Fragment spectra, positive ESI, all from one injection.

MsmsSpectrum(spectrum="F1", precursor_mz=138.0542, precursor_charge="1+", peak_list=[(65.037, 100, "C5H5+ (loss of C2H3NO2)"), (52.031, 47), (66.046, 45), (78.033, 37, "C5H4N+ (loss of C2H4O2)"), (53.040, 36), (94.067, 34), (79.041, 34), (92.050, 29, "C6H6N+ (loss of CH2O2)"), (93.059, 26), (69.049, 23)])
Result: Ion formula C7H8NO2+; adduct and structure open. Likely class: Pyridines and derivatives. (p = 1.00). It comes off at 162 s.

MsmsSpectrum(spectrum="F2", precursor_mz=132.1014, precursor_charge="1+", peak_list=[(58.066, 100, "C3H8N+ (loss of C3H6O2)"), (59.073, 13), (73.027, 10, "C3H5O2+ (loss of C3H9N)"), (51.024, 6, "C4H3+ (loss of C2H11NO2)")])
Result: Ion formula C6H14NO2+; adduct and structure open. (p = 1.00). It comes off at 257 s.
Structure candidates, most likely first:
  Beta-alanine betaine, C[N+](C)(C)CCC(=O)[O-] as [M]+ 0.26
  Alanine betaine, CC(C(=O)[O-])[N+](C)(C)C as [M+H]+ 0.06
  (3-hydroxy-2-oxopropyl)-trimethylazanium, C[N+](C)(C)CC(=O)CO as [M]+ 0.06
  (2-methoxy-2-oxoethyl)-trimethylazanium, COC(=O)C[N+](C)(C)C as [M]+ 0.04
  other 0.58

MsmsSpectrum(spectrum="F3", precursor_mz=162.1115, precursor_charge="1+", peak_list=[(58.065, 100, "C3H8N+"), (61.026, 41), (60.080, 35, "C3H10N+"), (91.053, 33, "C7H7+ (loss of H9NO3)"), (102.093, 32), (102.952, 30), (120.081, 25), (74.925, 21), (77.038, 20, "C6H5+ (loss of CH11NO3)"), (76.937, 19)])
Result: Ion formula C7H16NO3+; adduct and structure open. (p = 0.92). It comes off at 245 s.

MsmsSpectrum(spectrum="F4", precursor_mz=162.1115, precursor_charge="1+", peak_list=[(58.066, 100, "C3H8N+"), (59.073, 37), (56.050, 26, "C3H6N+"), (60.081, 25, "C3H10N+"), (76.937, 21), (102.093, 18), (57.033, 16, "C3H5O+"), (88.934, 14), (69.069, 14, "C5H9+ (loss of C2H7NO3)"), (62.929, 14)])
Result: Ion formula C7H16NO3+; adduct and structure open. (p = 0.99). It comes off at 220 s.

MsmsSpectrum(spectrum="F5", precursor_mz=260.1842, precursor_charge="1+", peak_list=[(99.045, 100, "C5H7O2+"), (57.069, 65, "C4H9+"), (71.049, 46, "C4H7O+"), (59.012, 18, "C2H3O2+"), (53.039, 11, "C4H5+"), (58.063, 10), (153.044, 9), (56.026, 9), (160.905, 8), (233.958, 7)])
Result: Ion formula C13H26NO4+; adduct and structure open. (p = 0.95). It comes off at 74 s.

MsmsSpectrum(spectrum="F6", precursor_mz=94.0649, precursor_charge="1+", peak_list=[(52.031, 100), (79.041, 93), (51.024, 53, "C4H3+ (loss of C2H5N)"), (52.017, 24, "C3H2N+ (loss of C3H6)"), (78.032, 15), (50.016, 13), (67.933, 12), (80.047, 10), (69.043, 10), (53.037, 10, "C4H5+ (loss of C2H3N)")])
Result: Ion formula C6H8N+; adduct and structure open. Likely class: Pyridines and derivatives. May be an in-source fragment. (p = 1.00). It comes off at 179 s.

MsmsSpectrum(spectrum="F7", precursor_mz=242.2826, precursor_charge="1+", peak_list=[(57.069, 100, "C4H9+"), (71.083, 22), (116.054, 19), (100.111, 15, "C6H14N+"), (55.052, 13), (123.001, 13), (68.048, 11), (112.961, 10), (95.070, 9), (70.034, 8)])
Result: Ion formula C16H36N+; adduct and structure open. Likely class: Organonitrogen compounds. (p = 0.98). It comes off at 191 s.

MsmsSpectrum(spectrum="F8", precursor_mz=104.1066, precursor_charge="1+", peak_list=[(58.066, 100, "C3H8N+ (loss of C2H6O)"), (51.023, 23), (52.027, 17), (77.036, 15), (60.080, 14, "C3H10N+ (loss of C2H4O)"), (53.038, 11, "C4H5+ (loss of CH9NO)"), (62.985, 11), (74.918, 10), (53.936, 7), (56.049, 6, "C3H6N+ (loss of C2H8O)")])
Result: Ion formula C5H14NO+; adduct and structure open. Likely class: Organonitrogen compounds. (p = 1.00). It comes off at 102 s.

MsmsSpectrum(spectrum="F9", precursor_mz=138.0542, precursor_charge="1+", peak_list=[(52.031, 100), (78.033, 91, "C5H4N+ (loss of C2H4O2)"), (65.039, 73, "C5H5+ (loss of C2H3NO2)"), (93.058, 60), (92.050, 59, "C6H6N+ (loss of CH2O2)"), (79.042, 48), (53.037, 41, "C4H5+ (loss of C3H3NO2)"), (94.063, 36), (66.047, 30), (66.033, 29, "C4H4N+ (loss of C3H4O2)")])
Result: Ion formula C7H8NO2+; adduct and structure open. Likely class: Pyridines and derivatives. (p = 1.00). It comes off at 219 s.

MsmsSpectrum(spectrum="F10", precursor_mz=153.1377, precursor_charge="1+", peak_list=[(69.070, 100, "C5H9+ (loss of C4H8N2)"), (96.081, 80, "C6H10N+ (loss of C3H7N)"), (111.090, 64, "C6H11N2+ (loss of C3H6)"), (109.074, 63, "C6H9N2+ (loss of C3H8)"), (98.084, 60), (68.049, 58, "C4H6N+ (loss of C5H11N)"), (55.052, 57), (95.058, 54), (57.055, 45), (53.041, 38)])
Result: Ion formula C9H17N2+; adduct and structure open. (p = 0.99). It comes off at 186 s.

MsmsSpectrum(spectrum="F11", precursor_mz=104.1066, precursor_charge="1+", peak_list=[(58.065, 100, "C3H8N+ (loss of C2H6O)"), (56.050, 14, "C3H6N+ (loss of C2H8O)"), (50.012, 12), (50.990, 12), (55.040, 10), (60.083, 8), (58.995, 7), (51.023, 7), (74.923, 5), (90.912, 5)])
Result: Ion formula C5H14NO+; adduct and structure open. Likely class: Organonitrogen compounds. (p = 1.00). It comes off at 204 s.

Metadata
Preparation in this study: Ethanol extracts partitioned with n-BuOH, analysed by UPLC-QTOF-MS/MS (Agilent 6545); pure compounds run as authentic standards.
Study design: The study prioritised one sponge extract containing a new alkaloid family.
Run type: standard
Method: UPLC-QTOF MS/MS, Agilent 6545
Study: Marine Specimens Lab
